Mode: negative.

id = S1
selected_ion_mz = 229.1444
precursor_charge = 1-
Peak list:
MZ:72.930, intensity:1
MZ:129.056, intensity:8, id:C6H9O3-
MZ:139.113, intensity:11, id:C9H15O-
MZ:165.129, intensity:2, id:C11H17O-
MZ:167.144, intensity:40, id:C11H19O-
MZ:169.929, intensity:1
MZ:211.134, intensity:55, id:C12H19O3-
MZ:229.144, intensity:100, id:C12H21O4- precursor
Call: The ion is C12H21O4-. Collision energy 27.5.

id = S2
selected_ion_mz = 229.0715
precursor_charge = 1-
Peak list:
MZ:57.034, intensity:19, id:C3H5O-
MZ:58.006, intensity:7
MZ:59.014, intensity:21, id:C2H3O2-
MZ:72.993, intensity:15, id:C2HO3-
MZ:73.029, intensity:100, id:C3H5O2-
MZ:83.050, intensity:9, id:C5H7O-
MZ:85.030, intensity:7, id:C4H5O2-
MZ:95.050, intensity:5, id:C6H7O-
MZ:109.066, intensity:17, id:C7H9O-
MZ:111.045, intensity:7, id:C6H7O2-
MZ:111.081, intensity:94, id:C7H11O-
MZ:113.097, intensity:40, id:C7H13O-
MZ:119.087, intensity:29
MZ:121.065, intensity:8, id:C8H9O-
MZ:123.081, intensity:96, id:C8H11O-
MZ:137.097, intensity:7
MZ:139.076, intensity:34, id:C8H11O2-
MZ:141.092, intensity:37, id:C8H13O2-
MZ:157.087, intensity:8, id:C8H13O3-
MZ:167.071, intensity:42, id:C9H11O3-
MZ:185.082, intensity:29, id:C9H13O4-
MZ:229.072, intensity:92, id:C10H13O6- precursor
Call: Ion C10H13O6-, likely [M-H]- of C10H14O6; structure open. Collision energy 27.5.

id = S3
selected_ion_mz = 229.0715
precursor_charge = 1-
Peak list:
MZ:57.034, intensity:2
MZ:59.014, intensity:10, id:C2H3O2-
MZ:71.050, intensity:10, id:C4H7O-
MZ:81.035, intensity:2
MZ:83.050, intensity:18, id:C5H7O-
MZ:85.066, intensity:4, id:C5H9O-
MZ:109.066, intensity:5, id:C7H9O-
MZ:111.081, intensity:25, id:C7H11O-
MZ:113.097, intensity:8, id:C7H13O-
MZ:121.066, intensity:4, id:C8H9O-
MZ:123.081, intensity:100, id:C8H11O-
MZ:125.060, intensity:4
MZ:139.076, intensity:11, id:C8H11O2-
MZ:141.092, intensity:2
MZ:167.071, intensity:18, id:C9H11O3-
MZ:185.082, intensity:6, id:C9H13O4-
MZ:211.061, intensity:5, id:C10H11O5-
MZ:229.072, intensity:28, id:C10H13O6- precursor
Call: Ion C10H13O6-, likely [M-H]- of C10H14O6; structure open. Collision energy 27.5.

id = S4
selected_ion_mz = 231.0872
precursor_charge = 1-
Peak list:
MZ:57.034, intensity:2
MZ:67.055, intensity:1
MZ:72.993, intensity:29, id:C2HO3-
MZ:73.029, intensity:3, id:C3H5O2-
MZ:75.009, intensity:60, id:C2H3O3-
MZ:87.009, intensity:3, id:C3H3O3-
MZ:111.081, intensity:16, id:C7H11O-
MZ:113.097, intensity:6, id:C7H13O-
MZ:123.082, intensity:24, id:C8H11O-
MZ:125.097, intensity:8, id:C8H13O-
MZ:127.076, intensity:3, id:C7H11O2-
MZ:141.092, intensity:29, id:C8H13O2-
MZ:151.076, intensity:6, id:C9H11O2-
MZ:155.072, intensity:6, id:C8H11O3-
MZ:169.087, intensity:19, id:C9H13O3-
MZ:187.098, intensity:50, id:C9H15O4-
MZ:213.077, intensity:9, id:C10H13O5-
MZ:231.087, intensity:100, id:C10H15O6- precursor
Call: Ion C10H15O6-, likely [M-H]- of C10H16O6; structure open. Collision energy 27.5.

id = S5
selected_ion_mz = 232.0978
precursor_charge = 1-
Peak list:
MZ:82.030, intensity:6, id:C4H4NO-
MZ:84.045, intensity:100, id:C4H6NO-
MZ:85.029, intensity:31, id:C4H5O2-
MZ:100.040, intensity:5, id:C4H6NO2-
MZ:128.035, intensity:47, id:C5H6NO3-
MZ:160.076, intensity:5, id:C10H10NO-
MZ:232.098, intensity:43, id:C13H14NO3- precursor
Call: Ion C13H14NO3-, likely [M-H]- of C13H15NO3; structure open. Collision energy 27.5.

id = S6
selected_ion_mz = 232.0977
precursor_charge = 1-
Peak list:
MZ:82.030, intensity:2
MZ:84.045, intensity:100, id:C4H6NO-
MZ:85.029, intensity:30, id:C4H5O2-
MZ:128.035, intensity:50, id:C5H6NO3-
MZ:160.077, intensity:3
MZ:172.106, intensity:3
MZ:232.098, intensity:40, id:C13H14NO3- precursor
Call: Ion C13H14NO3-, likely [M-H]- of C13H15NO3; structure open. Collision energy 27.5.

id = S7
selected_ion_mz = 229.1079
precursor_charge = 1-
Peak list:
MZ:99.009, intensity:6, id:C4H3O3-
MZ:99.020, intensity:2
MZ:139.112, intensity:2
MZ:141.129, intensity:2, id:C9H17O-
MZ:149.097, intensity:2, id:C10H13O-
MZ:167.107, intensity:24, id:C10H15O2-
MZ:183.102, intensity:2, id:C10H15O3-
MZ:185.118, intensity:82, id:C10H17O3-
MZ:193.087, intensity:7, id:C11H13O3-
MZ:211.098, intensity:22, id:C11H15O4-
MZ:229.108, intensity:100, id:C11H17O5- precursor
Call: Level 3: related to the [M-H]- ion of 4-Oxododecanedioic acid, O=C(O)CCCCCCCC(=O)CCC(=O)O, with -CH2 (-14.0157 Da). Ion C11H17O5-, neutral C11H18O5. The formula is firmer than the structure. Collision energy 27.5.

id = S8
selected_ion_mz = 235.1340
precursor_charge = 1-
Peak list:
MZ:59.014, intensity:100, id:C2H3O2-
MZ:163.113, intensity:35, id:C11H15O-
MZ:191.144, intensity:12, id:C13H19O-
MZ:235.134, intensity:39, id:C14H19O3- precursor
Call: The ion is C14H19O3-. Collision energy 27.5.

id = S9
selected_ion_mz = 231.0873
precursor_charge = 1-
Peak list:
MZ:59.014, intensity:3
MZ:83.050, intensity:2
MZ:111.081, intensity:18, id:C7H11O-
MZ:113.097, intensity:26, id:C7H13O-
MZ:123.081, intensity:50, id:C8H11O-
MZ:125.097, intensity:3
MZ:141.092, intensity:79, id:C8H13O2-
MZ:151.076, intensity:7, id:C9H11O2-
MZ:169.087, intensity:5, id:C9H13O3-
MZ:185.082, intensity:2
MZ:187.098, intensity:67, id:C9H15O4-
MZ:213.077, intensity:7, id:C10H13O5-
MZ:231.087, intensity:100, id:C10H15O6- precursor
Call: Ion C10H15O6-, likely [M-H]- of C10H16O6; structure open. Collision energy 27.5.

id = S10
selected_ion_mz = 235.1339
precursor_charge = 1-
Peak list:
MZ:59.014, intensity:100, id:C2H3O2-
MZ:163.113, intensity:33, id:C11H15O-
MZ:191.144, intensity:11, id:C13H19O-
MZ:217.123, intensity:2
MZ:235.134, intensity:31, id:C14H19O3- precursor
Call: The ion is C14H19O3-. Collision energy 27.5.

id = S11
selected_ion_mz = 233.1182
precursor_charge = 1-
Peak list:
MZ:59.014, intensity:15, id:C2H3O2-
MZ:120.058, intensity:8
MZ:121.066, intensity:2
MZ:131.050, intensity:3
MZ:133.065, intensity:4
MZ:147.082, intensity:8, id:C10H11O-
MZ:163.113, intensity:91, id:C11H15O-
MZ:189.128, intensity:100, id:C13H17O-
MZ:233.118, intensity:24, id:C14H17O3- precursor
Call: Ion C14H17O3-, likely [M-H]- of C14H18O3; structure open. Collision energy 27.5.
Possible structures for C14H18O3 [M-H]- (probability): 0.06 5-deoxystrigol ABC-rings, CC1(C)CCCC2=C1C1OC(=O)C(=CO)C1C2 | 0.06 CC1=CC(=O)C2C(C)CCC3CC(=O)OC3C12 | 0.88 other

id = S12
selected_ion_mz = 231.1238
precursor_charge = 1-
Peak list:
MZ:59.014, intensity:26, id:C2H3O2-
MZ:127.076, intensity:7, id:C7H11O2-
MZ:151.113, intensity:4, id:C10H15O-
MZ:169.123, intensity:35, id:C10H17O2-
MZ:171.103, intensity:100, id:C9H15O3-
MZ:189.077, intensity:3
MZ:213.114, intensity:10, id:C11H17O4-
MZ:231.124, intensity:43, id:C11H19O5- precursor
Call: The ion is C11H19O5-. Collision energy 27.5.

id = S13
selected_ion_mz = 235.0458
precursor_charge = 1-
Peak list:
MZ:57.034, intensity:4
MZ:59.014, intensity:25, id:C2H3O2-
MZ:71.014, intensity:5, id:C3H3O2-
MZ:72.993, intensity:24, id:C2HO3-
MZ:73.029, intensity:22, id:C3H5O2-
MZ:83.014, intensity:19, id:C4H3O2-
MZ:87.009, intensity:4
MZ:87.045, intensity:11, id:C4H7O2-
MZ:97.029, intensity:15, id:C5H5O2-
MZ:99.009, intensity:5, id:C4H3O3-
MZ:113.024, intensity:100, id:C5H5O3-
MZ:115.040, intensity:51, id:C5H7O3-
MZ:127.004, intensity:9, id:C5H3O4-
MZ:131.035, intensity:11, id:C5H7O4-
MZ:141.019, intensity:7, id:C6H5O4-
MZ:159.030, intensity:29, id:C6H7O5-
MZ:173.045, intensity:9, id:C7H9O5-
MZ:203.020, intensity:36, id:C7H7O7-
MZ:217.108, intensity:8
MZ:235.046, intensity:21, id:C8H11O8- precursor
Call: Ion C8H11O8-, likely [M-H]- of C8H12O8; structure open. Collision energy 27.5.
Possible structures for C8H12O8 [M-H]- (probability): 0.08 COC(=O)C(O)(CC(=O)O)CC(O)C(=O)O (in silico) | 0.03 3-hydroxy-2-methoxybutane-1,2,3-tricarboxylic acid, COC(CC(=O)O)(C(=O)O)C(C)(O)C(=O)O | 0.89 other

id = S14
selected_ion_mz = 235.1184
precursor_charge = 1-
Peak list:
MZ:55.019, intensity:16, id:C3H3O-
MZ:57.035, intensity:8, id:C3H5O-
MZ:59.014, intensity:100, id:C2H3O2-
MZ:71.014, intensity:71, id:C3H3O2-
MZ:73.029, intensity:36, id:C3H5O2-
MZ:73.066, intensity:2
MZ:83.014, intensity:20, id:C4H3O2-
MZ:85.029, intensity:57, id:C4H5O2-
MZ:86.000, intensity:2
MZ:89.024, intensity:3
MZ:95.014, intensity:3
MZ:99.008, intensity:10, id:C4H3O3-
MZ:101.024, intensity:99, id:C4H5O3-
MZ:111.009, intensity:3
MZ:113.024, intensity:42, id:C5H5O3-
MZ:145.136, intensity:2
MZ:159.030, intensity:4
MZ:161.045, intensity:12, id:C6H9O5-
MZ:187.841, intensity:2
MZ:235.119, intensity:17, id:C10H19O6- precursor
Call: Ion C10H19O6-, likely [M-H]- of C10H20O6; structure open. Collision energy 27.5.
Possible structures for C10H20O6 [M-H]- (probability): 0.08 2-(hydroxymethyl)-6-(2-methylpropoxy)oxane-3,4,5-triol, CC(C)COC1OC(CO)C(O)C(O)C1O | 0.05 Butyl-a-glucopyranoside, CCCCOC1OC(CO)C(O)C(O)C1O | 0.03 2,5-bis(hydroxymethyl)-2-(2-methylpropoxy)oxolane-3,4-diol, CC(C)COC1(CO)OC(CO)C(O)C1O | 0.84 other

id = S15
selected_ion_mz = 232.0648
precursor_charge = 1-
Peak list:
MZ:59.014, intensity:3
MZ:82.030, intensity:5, id:C4H4NO-
MZ:110.061, intensity:7, id:C6H8NO-
MZ:112.077, intensity:13, id:C6H10NO-
MZ:138.056, intensity:12, id:C7H8NO2-
MZ:140.072, intensity:49, id:C7H10NO2-
MZ:151.186, intensity:2
MZ:186.059, intensity:83, id:C8H12NO2S-
MZ:186.113, intensity:3
MZ:188.075, intensity:14, id:C8H14NO2S-
MZ:232.065, intensity:100, id:C9H14NO4S- precursor
Call: The ion is C9H14NO4S-. Collision energy 27.5.

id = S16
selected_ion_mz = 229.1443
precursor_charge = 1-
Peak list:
MZ:59.014, intensity:1, id:C2H3O2-
MZ:83.050, intensity:2, id:C5H7O-
MZ:85.066, intensity:10, id:C5H9O-
MZ:97.066, intensity:1, id:C6H9O-
MZ:99.081, intensity:5, id:C6H11O-
MZ:111.081, intensity:1, id:C7H11O-
MZ:113.061, intensity:5, id:C6H9O2-
MZ:115.076, intensity:6, id:C6H11O2-
MZ:125.061, intensity:1, id:C7H9O2-
MZ:125.097, intensity:1, id:C8H13O-
MZ:127.113, intensity:4, id:C8H15O-
MZ:149.134, intensity:3, id:C11H17-
MZ:155.144, intensity:1, id:C10H19O-
MZ:165.128, intensity:2, id:C11H17O-
MZ:167.144, intensity:2, id:C11H19O-
MZ:169.123, intensity:1, id:C10H17O2-
MZ:171.103, intensity:5, id:C9H15O3-
MZ:183.139, intensity:4, id:C11H19O2-
MZ:185.118, intensity:2, id:C10H17O3-
MZ:199.133, intensity:1
MZ:211.134, intensity:12, id:C12H19O3-
MZ:229.144, intensity:100, id:C12H21O4- precursor
Call: The ion is C12H21O4-. Collision energy 27.5.

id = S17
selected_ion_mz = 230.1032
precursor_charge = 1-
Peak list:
MZ:71.014, intensity:10, id:C3H3O2-
MZ:88.040, intensity:100, id:C3H6NO2-
MZ:96.993, intensity:5, id:C4HO3-
MZ:114.020, intensity:8, id:C4H4NO3-
MZ:114.092, intensity:85, id:C6H12NO-
MZ:115.004, intensity:21, id:C4H3O4-
MZ:115.076, intensity:32, id:C6H11O2-
MZ:132.030, intensity:4
MZ:168.103, intensity:4, id:C9H14NO2-
MZ:186.113, intensity:28, id:C9H16NO3-
MZ:212.093, intensity:5, id:C10H14NO4-
MZ:230.103, intensity:45, id:C10H16NO5- precursor
Call: The ion is C10H16NO5-. Collision energy 27.5.

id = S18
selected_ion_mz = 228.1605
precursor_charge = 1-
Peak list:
MZ:167.144, intensity:31, id:C11H19O-
MZ:184.171, intensity:2
MZ:200.136, intensity:1
MZ:210.149, intensity:7, id:C12H20NO2-
MZ:211.134, intensity:45, id:C12H19O3-
MZ:228.160, intensity:100, id:C12H22NO3- precursor
Call: The ion is C12H22NO3-. Collision energy 27.5.

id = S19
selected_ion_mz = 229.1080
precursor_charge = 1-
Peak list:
MZ:71.050, intensity:3, id:C4H7O-
MZ:97.029, intensity:10, id:C5H5O2-
MZ:99.009, intensity:71, id:C4H3O3-
MZ:111.081, intensity:17, id:C7H11O-
MZ:131.086, intensity:2
MZ:139.113, intensity:3
MZ:141.129, intensity:6, id:C9H17O-
MZ:149.097, intensity:26, id:C10H13O-
MZ:167.108, intensity:48, id:C10H15O2-
MZ:185.118, intensity:32, id:C10H17O3-
MZ:193.087, intensity:56, id:C11H13O3-
MZ:211.098, intensity:100, id:C11H15O4-
MZ:229.108, intensity:95, id:C11H17O5- precursor
Call: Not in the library, but it fragments like 4-Oxododecanedioic acid (O=C(O)CCCCCCCC(=O)CCC(=O)O) offset by -14.0157 = -CH2. Ion C11H17O5-, neutral C11H18O5. Most simply one CH2 fewer (demethylated form or lower homolog), position undetermined. Collision energy 27.5.

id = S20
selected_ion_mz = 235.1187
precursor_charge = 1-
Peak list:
MZ:55.019, intensity:10, id:C3H3O-
MZ:57.034, intensity:5, id:C3H5O-
MZ:59.014, intensity:97, id:C2H3O2-
MZ:71.014, intensity:71, id:C3H3O2-
MZ:72.993, intensity:4, id:C2HO3-
MZ:73.029, intensity:46, id:C3H5O2-
MZ:83.014, intensity:24, id:C4H3O2-
MZ:85.029, intensity:52, id:C4H5O2-
MZ:85.040, intensity:9
MZ:87.009, intensity:4, id:C3H3O3-
MZ:89.024, intensity:11, id:C3H5O3-
MZ:95.014, intensity:5, id:C5H3O2-
MZ:99.009, intensity:16, id:C4H3O3-
MZ:101.024, intensity:100, id:C4H5O3-
MZ:105.038, intensity:28
MZ:113.024, intensity:56, id:C5H5O3-
MZ:115.040, intensity:14, id:C5H7O3-
MZ:129.042, intensity:31
MZ:159.030, intensity:10
MZ:161.046, intensity:20, id:C6H9O5-
MZ:203.020, intensity:8
MZ:235.118, intensity:22, id:C10H19O6- precursor
Call: Ion C10H19O6-, likely [M-H]- of C10H20O6; structure open. Collision energy 27.5.
Possible structures for C10H20O6 [M-H]- (probability): 0.08 2-(hydroxymethyl)-6-(2-methylpropoxy)oxane-3,4,5-triol, CC(C)COC1OC(CO)C(O)C(O)C1O | 0.05 Butyl-a-glucopyranoside, CCCCOC1OC(CO)C(O)C(O)C1O | 0.03 2,5-bis(hydroxymethyl)-2-(2-methylpropoxy)oxolane-3,4-diol, CC(C)COC1(CO)OC(CO)C(O)C1O | 0.84 other

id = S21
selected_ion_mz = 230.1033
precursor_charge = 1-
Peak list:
MZ:71.014, intensity:9, id:C3H3O2-
MZ:88.040, intensity:43, id:C3H6NO2-
MZ:96.993, intensity:5, id:C4HO3-
MZ:114.092, intensity:100, id:C6H12NO-
MZ:115.004, intensity:29, id:C4H3O4-
MZ:115.076, intensity:19, id:C6H11O2-
MZ:168.103, intensity:5, id:C9H14NO2-
MZ:186.113, intensity:48, id:C9H16NO3-
MZ:212.093, intensity:7, id:C10H14NO4-
MZ:230.103, intensity:65, id:C10H16NO5- precursor
Call: The ion is C10H16NO5-. Class: Carboxylic acids and derivatives. Collision energy 27.5.

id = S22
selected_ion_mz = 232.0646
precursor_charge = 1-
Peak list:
MZ:57.034, intensity:2
MZ:82.030, intensity:5, id:C4H4NO-
MZ:83.014, intensity:3
MZ:85.066, intensity:2
MZ:100.040, intensity:2
MZ:110.061, intensity:5, id:C6H8NO-
MZ:112.077, intensity:15, id:C6H10NO-
MZ:115.004, intensity:2
MZ:116.017, intensity:8, id:C4H6NOS-
MZ:116.072, intensity:3
MZ:123.081, intensity:2
MZ:124.084, intensity:2
MZ:138.056, intensity:10, id:C7H8NO2-
MZ:140.072, intensity:47, id:C7H10NO2-
MZ:142.051, intensity:2
MZ:186.059, intensity:72, id:C8H12NO2S-
MZ:186.113, intensity:14
MZ:188.038, intensity:2
MZ:188.076, intensity:15, id:C8H14NO2S-
MZ:214.108, intensity:2
MZ:232.065, intensity:100, id:C9H14NO4S- precursor
Call: The ion is C9H14NO4S-. Collision energy 27.5.

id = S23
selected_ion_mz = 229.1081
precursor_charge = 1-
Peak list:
MZ:141.128, intensity:5, id:C9H17O-
MZ:167.108, intensity:5, id:C10H15O2-
MZ:185.118, intensity:100, id:C10H17O3-
MZ:229.108, intensity:17, id:C11H17O5- precursor
Call: The ion is C11H17O5-. Collision energy 27.5.

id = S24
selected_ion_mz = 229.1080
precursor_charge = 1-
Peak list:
MZ:139.113, intensity:100, id:C9H15O-
MZ:149.097, intensity:7, id:C10H13O-
MZ:167.108, intensity:24, id:C10H15O2-
MZ:183.103, intensity:7, id:C10H15O3-
MZ:185.118, intensity:70, id:C10H17O3-
MZ:211.098, intensity:25, id:C11H15O4-
MZ:211.134, intensity:7
MZ:229.108, intensity:72, id:C11H17O5- precursor
Call: The ion is C11H17O5-. Collision energy 27.5.

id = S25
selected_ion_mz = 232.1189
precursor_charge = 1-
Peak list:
MZ:72.045, intensity:15, id:C3H6NO-
MZ:82.030, intensity:9, id:C4H4NO-
MZ:85.029, intensity:9, id:C4H5O2-
MZ:98.025, intensity:11, id:C4H4NO2-
MZ:100.041, intensity:10, id:C4H6NO2-
MZ:101.024, intensity:3
MZ:116.072, intensity:4
MZ:124.085, intensity:4
MZ:129.020, intensity:7, id:C5H5O4-
MZ:140.108, intensity:4
MZ:142.051, intensity:4, id:C6H8NO3-
MZ:142.095, intensity:4
MZ:146.082, intensity:4
MZ:156.103, intensity:3
MZ:170.091, intensity:3
MZ:184.098, intensity:14, id:C9H14NO3-
MZ:186.114, intensity:100, id:C9H16NO3-
MZ:214.108, intensity:17, id:C10H16NO4-
MZ:232.119, intensity:84, id:C10H18NO5- precursor
Call: The ion is C10H18NO5-. Collision energy 27.5.

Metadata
Study organism: Selaginella moellendorffii
Instrument: Q Exactive
Data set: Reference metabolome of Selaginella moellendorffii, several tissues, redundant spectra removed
